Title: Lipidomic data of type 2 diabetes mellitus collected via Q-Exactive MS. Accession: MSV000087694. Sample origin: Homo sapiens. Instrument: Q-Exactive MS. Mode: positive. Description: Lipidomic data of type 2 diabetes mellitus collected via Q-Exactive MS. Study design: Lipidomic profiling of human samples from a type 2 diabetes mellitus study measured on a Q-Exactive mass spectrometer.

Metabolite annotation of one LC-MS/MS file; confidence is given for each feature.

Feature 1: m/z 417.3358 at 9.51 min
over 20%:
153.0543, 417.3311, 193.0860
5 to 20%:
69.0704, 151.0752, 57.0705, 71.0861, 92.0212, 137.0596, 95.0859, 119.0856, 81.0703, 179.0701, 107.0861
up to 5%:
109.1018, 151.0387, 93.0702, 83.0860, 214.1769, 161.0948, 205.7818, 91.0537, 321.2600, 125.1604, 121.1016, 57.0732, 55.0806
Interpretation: Composition C27H45O3+; not identified further. (p = 1.00).
Assigned peaks: 57.0705 = C4H9+ | 69.0704 = C5H9+ | 71.0861 = C5H11+ | 81.0703 = C6H9+ | 83.0860 = C6H11+ | 91.0537 = C7H7+ | 93.0702 = C7H9+ | 95.0859 = C7H11+ | 107.0861 = C8H11+ | 109.1018 = C8H13+ | 119.0856 = C9H11+ | 137.0596 = C8H9O2+ | 151.0387 = C8H7O3+ | 151.0752 = C9H11O2+ | 153.0543 = C8H9O3+ | 179.0701 = C10H11O3+ | 193.0860 = C11H13O3+

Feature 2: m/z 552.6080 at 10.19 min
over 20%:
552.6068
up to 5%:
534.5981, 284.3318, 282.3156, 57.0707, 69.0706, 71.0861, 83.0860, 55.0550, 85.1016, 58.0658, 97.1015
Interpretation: C37H78NO+; most likely C37H77NO as [M+H]+. No structure assigned. (p = 0.85).
Ranked candidates for C37H77NO [M+H]+: 12% CCCCCCCCCCCCCCCCCCN(C)CC(O)CCCCCCCCCCCCCCCC (in silico) | 88% none of these
Assigned peaks: 55.0550 = C4H7+ | 57.0707 = C4H9+ | 58.0658 = C3H8N+ | 69.0706 = C5H9+ | 71.0861 = C5H11+ | 83.0860 = C6H11+ | 85.1016 = C6H13+ | 97.1015 = C7H13+ | 282.3156 = C19H40N+ | 284.3318 = C19H42N+ | 534.5981 = C37H76N+ (loss of H2O) | 552.6068 = C37H78NO+ (precursor)

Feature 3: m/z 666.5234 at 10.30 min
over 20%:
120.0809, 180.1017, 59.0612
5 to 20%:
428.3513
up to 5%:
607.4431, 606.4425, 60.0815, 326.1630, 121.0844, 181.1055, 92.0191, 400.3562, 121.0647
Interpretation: No annotation.

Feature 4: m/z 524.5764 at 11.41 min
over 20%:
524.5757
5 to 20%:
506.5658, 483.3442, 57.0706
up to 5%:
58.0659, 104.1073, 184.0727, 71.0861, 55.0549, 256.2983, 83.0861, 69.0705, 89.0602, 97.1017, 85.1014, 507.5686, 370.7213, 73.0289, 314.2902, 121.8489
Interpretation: C35H74NO+; most likely C35H73NO as [M+H]+. No structure assigned. (p = 0.90).
Ranked candidates for C35H73NO [M+H]+: 8% 18-(heptadecylamino)octadecan-7-ol, CCCCCCCCCCCCCCCCCNCCCCCCCCCCCC(O)CCCCCC | 7% CCCCCCCCCCCCCCCCCNCC(O)CCCCCCCCCCCCCCCC (in silico) | 85% none of these
Assigned peaks: 55.0549 = C4H7+ | 57.0706 = C4H9+ | 58.0659 = C3H8N+ | 69.0705 = C5H9+ | 71.0861 = C5H11+ | 83.0861 = C6H11+ | 85.1014 = C6H13+ | 97.1017 = C7H13+ | 104.1073 = C5H14NO+ | 506.5658 = C35H72N+ (loss of H2O) | 524.5757 = C35H74NO+ (precursor)

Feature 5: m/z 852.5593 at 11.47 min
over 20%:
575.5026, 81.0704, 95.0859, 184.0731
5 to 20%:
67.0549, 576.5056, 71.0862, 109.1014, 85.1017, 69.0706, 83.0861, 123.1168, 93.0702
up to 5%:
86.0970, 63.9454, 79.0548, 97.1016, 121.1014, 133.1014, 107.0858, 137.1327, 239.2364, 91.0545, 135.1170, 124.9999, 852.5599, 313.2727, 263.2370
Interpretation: Level 3: PI 34:2 | C43H79O13P | [M+NH4]+. Only the total of carbons and double bonds is known.
Assigned peaks: 67.0549 = C5H7+ | 69.0706 = C5H9+ | 71.0862 = C5H11+ | 79.0548 = C6H7+ | 81.0704 = C6H9+ | 83.0861 = C6H11+ | 85.1017 = C6H13+ | 93.0702 = C7H9+ | 95.0859 = C7H11+ | 97.1016 = C7H13+ | 109.1014 = C8H13+ | 123.1168 = C9H15+ | 852.5599 = C43H83NO13P+ (precursor)

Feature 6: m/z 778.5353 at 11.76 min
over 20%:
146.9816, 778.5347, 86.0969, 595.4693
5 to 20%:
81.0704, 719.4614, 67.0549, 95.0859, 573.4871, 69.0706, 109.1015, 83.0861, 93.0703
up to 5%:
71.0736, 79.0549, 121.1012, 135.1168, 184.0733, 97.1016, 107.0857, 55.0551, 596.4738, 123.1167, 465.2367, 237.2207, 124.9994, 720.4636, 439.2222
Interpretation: Composition C42H78NNaO8P+; not identified further. (p = 0.94).
Assigned peaks: 67.0549 = C5H7+ | 69.0706 = C5H9+ | 79.0549 = C6H7+ | 81.0704 = C6H9+ | 83.0861 = C6H11+ | 86.0969 = C5H12N+ | 93.0703 = C7H9+ | 95.0859 = C7H11+ | 109.1015 = C8H13+ | 121.1012 = C9H13+ | 146.9816 = C2H5NaO4P+ | 573.4871 = C35H66NaO4+ | 778.5347 = C42H78NNaO8P+ (precursor)

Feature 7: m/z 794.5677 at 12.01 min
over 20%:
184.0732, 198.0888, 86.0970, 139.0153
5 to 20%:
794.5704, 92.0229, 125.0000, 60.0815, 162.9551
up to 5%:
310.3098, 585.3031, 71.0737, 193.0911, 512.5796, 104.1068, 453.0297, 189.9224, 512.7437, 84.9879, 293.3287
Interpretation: Composition C45H81NO8P+; not identified further. Likely class: Glycerophospholipids. (p = 0.98).
Assigned peaks: 60.0815 = C3H10N+ | 86.0970 = C5H12N+ | 125.0000 = C2H6O4P+ | 139.0153 = C3H8O4P+ | 184.0732 = C5H15NO4P+ | 198.0888 = C6H17NO4P+ | 794.5704 = C45H81NO8P+ (precursor)

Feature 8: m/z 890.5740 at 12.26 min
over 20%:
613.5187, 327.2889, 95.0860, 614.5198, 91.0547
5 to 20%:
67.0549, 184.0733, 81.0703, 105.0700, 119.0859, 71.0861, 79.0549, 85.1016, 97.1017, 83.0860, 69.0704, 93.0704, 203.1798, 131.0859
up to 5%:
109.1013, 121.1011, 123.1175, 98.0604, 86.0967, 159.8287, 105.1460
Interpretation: Lipid: PI 37:4 (C46H81O13P, [M+NH4]+).
Assigned peaks: 67.0549 = C5H7+ | 69.0704 = C5H9+ | 71.0861 = C5H11+ | 79.0549 = C6H7+ | 81.0703 = C6H9+ | 83.0860 = C6H11+ | 85.1016 = C6H13+ | 91.0547 = C7H7+ | 93.0704 = C7H9+ | 95.0860 = C7H11+ | 97.1017 = C7H13+ | 98.0604 = C5H8NO+ | 105.0700 = C8H9+ | 109.1013 = C8H13+ | 119.0859 = C9H11+ | 121.1011 = C9H13+ | 123.1175 = C9H15+ | 131.0859 = C10H11+ | 203.1798 = C15H23+
